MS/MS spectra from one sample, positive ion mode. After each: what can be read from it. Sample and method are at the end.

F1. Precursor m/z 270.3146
270.315:999[C18H40N+ (precursor)] 187.225:61 186.221:468[C12H28N+] 169.053:42 105.068:44
ID: Ion formula C18H40N+; adduct and structure open. Retention time: 5.9 min.

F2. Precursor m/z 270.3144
270.314:999[C18H40N+ (precursor)] 187.224:46 186.221:308[C12H28N+] 184.205:22[C12H26N+] 149.060:44 105.033:18 102.128:30[C6H16N+]
ID: Ion formula C18H40N+; adduct and structure open. Class: Organonitrogen compounds. Retention time: 6.1 min.

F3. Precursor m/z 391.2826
356.265:121 355.262:486[C24H35O2+] 337.251:233[C24H33O+] 319.240:88[C24H31+] 310.259:248 309.256:999[C23H33+] 227.179:154[C17H23+] 215.178:234[C16H23+] 213.163:212[C16H21+] 201.163:209[C15H21+] 199.148:280[C15H19+] 187.147:86[C14H19+] 185.132:116[C14H17+] 173.132:89[C13H17+] 171.117:97[C13H15+] 161.132:153[C12H17+] 159.116:177[C12H15+] 149.132:269[C11H17+] 147.116:205[C11H15+] 146.105:101 145.101:709[C11H13+] 133.101:146[C10H13+] 131.085:88[C10H11+] 121.101:98[C9H13+] 119.086:117[C9H11+] 109.101:88[C8H13+] 107.085:128[C8H11+] 105.070:90[C8H9+]
ID: C24H38O4, seen as [M+H]+. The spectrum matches 12-Ketolithocholic acid, CC(CCC(=O)O)C1CCC2C3CCC4CC(O)CCC4(C)C3CC(=O)C12C (MSI level 2). Class: Lipids and lipid-like molecules > Steroids and steroid derivatives. Retention time: 5.6 min.

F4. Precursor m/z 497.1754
497.175:999[C25H30NaO9+ (precursor)] 382.096:76 381.093:373[C19H18NaO7+] 234.081:54 233.078:421[C11H14NaO4+]
ID: C25H30NaO9+; most likely C25H30O9 as [M+Na]+. No structure assigned. Class: Benzene and substituted derivatives. Retention time: 5.6 min.

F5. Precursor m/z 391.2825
356.265:127 355.261:481[C24H35O2+] 337.251:226[C24H33O+] 319.240:92[C24H31+] 310.259:242 309.256:999[C23H33+] 245.152:79[C16H21O2+] 227.179:119[C17H23+] 227.142:69 215.179:215[C16H23+] 213.163:181[C16H21+] 201.163:177[C15H21+] 199.147:243[C15H19+] 187.147:79[C14H19+] 185.132:83[C14H17+] 173.132:84[C13H17+] 161.132:115[C12H17+] 159.116:141[C12H15+] 149.132:231[C11H17+] 147.117:168[C11H15+] 146.104:77 145.101:619[C11H13+] 135.117:68[C10H15+] 133.101:124[C10H13+] 121.101:75[C9H13+] 119.085:82[C9H11+] 109.101:75[C8H13+] 107.085:96[C8H11+]
ID: 12-Ketolithocholic acid, C24H38O4, [M+H]+, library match (level 2). SMILES CC(CCC(=O)O)C1CCC2C3CCC4CC(O)CCC4(C)C3CC(=O)C12C. Retention time: 5.6 min.

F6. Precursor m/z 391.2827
373.272:174[C24H37O3+] 356.266:155 355.260:339 337.251:186[C24H33O+] 328.268:170 327.266:744 309.256:413[C23H33+] 225.160:105 216.182:208 215.179:999[C16H23+] 213.163:173[C16H21+] 201.164:326[C15H21+] 199.148:187[C15H19+] 187.149:178 185.133:133[C14H17+] 175.149:135 163.147:102[C12H19+] 161.132:212[C12H17+] 159.117:226[C12H15+] 157.101:106[C12H13+] 149.132:176[C11H17+] 147.115:222 145.101:189[C11H13+] 135.116:124[C10H15+] 133.101:224[C10H13+] 121.101:162[C9H13+] 119.085:137[C9H11+] 107.085:227[C8H11+]
ID: Level 2: 12-Ketolithocholic acid | C24H38O4 | [M+H]+ | CC(CCC(=O)O)C1CCC2C3CCC4CC(O)CCC4(C)C3CC(=O)C12C A positional isomer or stereoisomer could give the same spectrum. (Steroids and steroid derivatives). Retention time: 5.3 min.

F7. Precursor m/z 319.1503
319.149:999[C16H24NaO5+ (precursor)] 197.114:173[C9H18NaO3+] 166.088:36 160.991:44 105.069:40
ID: Ion formula C16H24NaO5+; adduct and structure open. Retention time: 5.1 min.

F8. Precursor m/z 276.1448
258.135:264 231.144:99 230.139:999[C11H20NO4+] 214.142:102[C11H20NO3+] 212.129:360[C11H18NO3+] 210.114:85 194.117:56[C11H16NO2+] 170.117:105[C9H16NO2+] 164.107:132[C10H14NO+] 161.068:167 155.121:43 144.105:47 143.059:93 140.107:56[C8H14NO+] 138.053:72 128.108:135 127.039:103[C6H7O3+] 126.057:55 112.041:85 100.114:48 100.039:47[C4H6NO2+] 99.046:56 98.095:70 97.028:96[C5H5O2+] 96.045:52[C5H6NO+] 88.041:56 87.033:194 86.096:112[C5H12N+]
ID: Ion formula C12H22NO6+; adduct and structure open. Class: Carboxylic acids and derivatives. Retention time: 0.4 min.
Structure candidates for C12H23NO7 [M+H-H2O]+, most likely first: CC(C)CC(NCC(=O)C(O)C(O)C(O)CO)C(=O)O, p=0.18; CC(C)CC(NC(C=O)C(O)C(O)C(O)CO)C(=O)O, p=0.16; none of these, p=0.66

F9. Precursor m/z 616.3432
580.319:51 562.315:43[C27H49NO9P+] 558.014:64 540.003:163 534.305:37 533.303:89 532.301:253[C26H47NO8P+] 515.292:57 514.287:136 477.990:37 475.996:32 455.983:59 413.978:45 393.975:49 337.104:41[C13H22O8P+] 331.955:35 315.280:35 314.277:217 313.272:999[C19H37O3+] 294.073:53[C10H17NO7P+] 220.037:83[C7H11NO5P+] 206.101:58[C8H16NO5+] 189.096:84 188.091:457[C8H14NO4+] 170.080:97[C8H12NO3+] 152.071:113[C8H10NO2+] 140.071:97[C7H10NO2+] 122.060:85[C7H8NO+]
ID: C27H55NO12P+; most likely C27H54NO12P as [M+H]+. No structure assigned. Retention time: 6.2 min.
Structure candidates for C27H54NO12P [M+H]+, most likely first: CCCCCCCCCCCCCCCC(=O)OCC(O)COP(=O)(O)OCCNCC1(O)OCC(O)C(O)C1O, p=0.41; CCCCCCCCCCCCCCCC(=O)OC(CO)COP(=O)(O)OCCNCC1(O)OCC(O)C(O)C1O, p=0.13; none of these, p=0.46

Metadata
Organism: Homo sapiens
MS platform: maXis
Material: rectal swab
Treatment: after probiotic supplement
Clinical group: pregnant
Method: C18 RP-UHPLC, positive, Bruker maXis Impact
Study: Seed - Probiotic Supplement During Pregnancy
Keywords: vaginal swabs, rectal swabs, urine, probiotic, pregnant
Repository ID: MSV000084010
